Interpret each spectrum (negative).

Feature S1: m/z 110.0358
55.030  77 C2H3N2- (loss of C2HNO), 65.998  1000 C3NO- (loss of CH4N2), 66.035  156, 67.030  79 C3H3N2- (loss of HNCO), 69.017  91, 110.036  219 C4H4N3O- (precursor)
Which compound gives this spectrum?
Likely formula C4H5N3O ([M-H]-, ion C4H4N3O-). (p = 0.99). Eluted at 2.4 min. CE 40.
Chance of each structure for C4H5N3O [M-H]-: 5-amino-1H-pyridazin-4-one, Nc1c[nH]ncc1=O, p=6%; 4-amino-1H-pyrimidin-6-one, Nc1cc(=O)[nH]cn1, p=5%; something else, p=89%

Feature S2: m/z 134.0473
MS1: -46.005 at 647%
59.014  24, 80.965  17, 86.068  18, 90.010  165 C4N3- (loss of CH4N2), 92.026  25 C4H2N3- (loss of CH2N2), 102.137  17, 107.036  96 C4H3N4- (loss of HCN), 134.047  1000 C5H4N5- (precursor)
Annotation?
Ion formula C5H4N5-; adduct and structure open. (p = 1.00). Eluted at 2.5 min. CE 40.

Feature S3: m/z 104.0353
68.904  46, 72.009  824 C2H2NO2- (loss of CH4O), 74.025  1000 C2H4NO2- (loss of CH2O), 104.035  664 C3H6NO3- (precursor)
Identity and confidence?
Likely formula C3H7NO3 ([M-H]-, ion C3H6NO3-). (p = 0.98). Eluted at 2.3 min. CE 40.
Chance of each structure for C3H7NO3 [M-H]-: SERINE, NC(CO)C(=O)O, p=48%; 2,3-dihydroxypropanamide, NC(=O)C(O)CO, p=11%; N,2-dihydroxy-N-methylacetamide, CN(O)C(=O)CO (in silico), p=3%; something else, p=38%

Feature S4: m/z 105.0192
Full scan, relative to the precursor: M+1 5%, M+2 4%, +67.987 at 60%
59.014  1000 C2H3O2- (loss of CH2O2), 75.009  87 C2H3O3- (loss of CH2O), 105.019  273 C3H5O4- (precursor)
Best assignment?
Ion formula C3H5O4-; adduct and structure open. (p = 1.00). Eluted at 2.4 min. CE 40.

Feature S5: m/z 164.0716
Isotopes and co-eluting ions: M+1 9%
72.009  304 C2H2NO2- (loss of C7H8), 121.029  144 C7H5O2- (loss of C2H5N), 147.045  1000 C9H7O2- (loss of NH3), 164.072  459 C9H10NO2- (precursor)
Which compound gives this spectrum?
[M-H]- of C9H11NO2: Phenylalanine, NC(Cc1ccccc1)C(=O)O, or an isomer much like it. Class: Carboxylic acids and derivatives. (p = 0.95). Eluted at 2.4 min. CE 40.
Chance of each structure for C9H11NO2 [M-H]-: Phenylalanine, NC(Cc1ccccc1)C(=O)O, p=48%; something else, p=52%

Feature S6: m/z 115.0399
59.014  376 C2H3O2- (loss of C3H4O), 71.010  168, 71.014  1000 C3H3O2- (loss of C2H4O), 71.050  321 C4H7O- (loss of CO2), 76.045  162, 97.029  186 C5H5O2- (loss of H2O), 115.040  799 C5H7O3- (precursor)
Best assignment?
Ion formula C5H7O3-; adduct and structure open. (p = 0.99). Eluted at 2.3 min. CE 40.

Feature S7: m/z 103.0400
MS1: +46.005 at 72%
55.083  175, 57.034  846 C3H5O- (loss of CH2O2), 59.014  911 C2H3O2- (loss of C2H4O), 72.009  335, 73.029  255 C3H5O2- (loss of CH2O), 85.029  266 C4H5O2- (loss of H2O), 86.036  214, 103.040  1000 C4H7O3- (precursor)
What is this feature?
Ion formula C4H7O3-; adduct and structure open. (p = 1.00). Eluted at 2.5 min. CE 40.

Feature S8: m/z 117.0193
59.014  446 C2H3O2- (loss of C2H2O2), 71.050  196, 73.029  1000 C3H5O2- (loss of CO2), 74.025  157, 99.926  511, 117.020  340 C4H5O4- (precursor)
Identity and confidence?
Ion formula C4H5O4-; adduct and structure open. (p = 1.00). Eluted at 2.5 min. CE 40.

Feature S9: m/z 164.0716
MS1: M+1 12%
72.009  336 C2H2NO2- (loss of C7H8), 91.055  30, 121.029  118 C7H5O2- (loss of C2H5N), 147.045  1000 C9H7O2- (loss of NH3), 164.072  438 C9H10NO2- (precursor)
Identity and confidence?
[M-H]- of C9H11NO2: Phenylalanine, NC(Cc1ccccc1)C(=O)O, or an isomer much like it. Class: Carboxylic acids and derivatives. (p = 0.96). Eluted at 2.6 min. CE 40.
Chance of each structure for C9H11NO2 [M-H]-: Phenylalanine, NC(Cc1ccccc1)C(=O)O, p=48%; something else, p=52%

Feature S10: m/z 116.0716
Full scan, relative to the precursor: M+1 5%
59.014  43 C2H3O2- (loss of C3H7N), 89.015  24, 98.025  14, 116.072  1000 C5H10NO2- (precursor)
Annotation?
Ion formula C5H10NO2-; adduct and structure open. (p = 1.00). Eluted at 2.4 min. CE 40.

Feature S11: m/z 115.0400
59.014  312 C2H3O2- (loss of C3H4O), 68.996  201, 71.010  185, 71.014  1000 C3H3O2- (loss of C2H4O), 71.017  146, 71.050  422 C4H7O- (loss of CO2), 97.029  169 C5H5O2- (loss of H2O), 115.040  792 C5H7O3- (precursor)
Best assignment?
Ion formula C5H7O3-; adduct and structure open. (p = 1.00). Eluted at 2.5 min. CE 40.

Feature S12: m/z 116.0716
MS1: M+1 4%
59.014  1000 C2H3O2- (loss of C3H7N), 72.009  166 C2H2NO2- (loss of C3H8), 74.025  227 C2H4NO2- (loss of C3H6)
Best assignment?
Ion formula C5H10NO2-; adduct and structure open. Class: Carboxylic acids and derivatives. (p = 1.00). Eluted at 2.4 min. CE 40.

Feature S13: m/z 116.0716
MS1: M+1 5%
59.014  52 C2H3O2- (loss of C3H7N), 62.061  12 C2H8NO- (loss of C3H2O), 86.119  16, 89.015  32, 116.072  1000 C5H10NO2- (precursor)
Identity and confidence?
Ion formula C5H10NO2-; adduct and structure open. (p = 1.00). Eluted at 2.6 min. CE 40.

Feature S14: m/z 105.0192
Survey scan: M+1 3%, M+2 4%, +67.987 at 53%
51.061  72, 59.014  1000 C2H3O2- (loss of CH2O2), 99.095  84, 105.019  420 C3H5O4- (precursor)
What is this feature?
Ion formula C3H5O4-; adduct and structure open. (p = 1.00). Eluted at 2.6 min. CE 40.

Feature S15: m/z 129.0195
85.029  1000 C4H5O2- (loss of CO2), 85.066  341, 90.095  290, 129.017  314
Annotation?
Ion formula C5H5O4-; adduct and structure open. (p = 1.00). Eluted at 2.6 min. CE 40.

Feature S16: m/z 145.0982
59.014  141 C2H3O2- (loss of C4H10N2), 65.998  27 C3NO- (loss of C3H13NO), 83.050  34 C5H7O- (loss of CH6N2O), 87.009  26, 97.912  23, 99.081  27, 101.061  45 C5H9O2- (loss of CH4N2), 117.995  24, 118.004  31, 145.098  1000 C6H13N2O2- (precursor)
Identity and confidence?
Ion formula C6H13N2O2-; adduct and structure open. (p = 1.00). Eluted at 2.5 min. CE 40.

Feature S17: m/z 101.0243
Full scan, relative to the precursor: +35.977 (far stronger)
59.014  1000 C2H3O2- (loss of C2H2O), 60.017  738, 72.072  267, 73.029  435 C3H5O2- (loss of CO), 80.040  298, 101.024  614 C4H5O3- (precursor)
What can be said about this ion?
Ion formula C4H5O3-; adduct and structure open. (p = 1.00). Eluted at 2.4 min. CE 40.

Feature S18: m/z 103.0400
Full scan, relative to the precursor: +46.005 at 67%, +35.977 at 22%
57.034  819 C3H5O- (loss of CH2O2), 59.014  840 C2H3O2- (loss of C2H4O), 73.030  522 C3H5O2- (loss of CH2O), 73.916  221, 74.025  478, 97.930  210, 103.040  1000 C4H7O3- (precursor)
Best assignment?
Ion formula C4H7O3-; adduct and structure open. (p = 1.00). Eluted at 2.3 min. CE 40.

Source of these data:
Organism listed for the study: Homo sapiens
Instrument: Thermo Q Exactive Plus Orbitrap
This injection: material: Brain; chromatography: HILIC; Water''s Xbridge amide (100 x 3mm, 3.5 um)
Study: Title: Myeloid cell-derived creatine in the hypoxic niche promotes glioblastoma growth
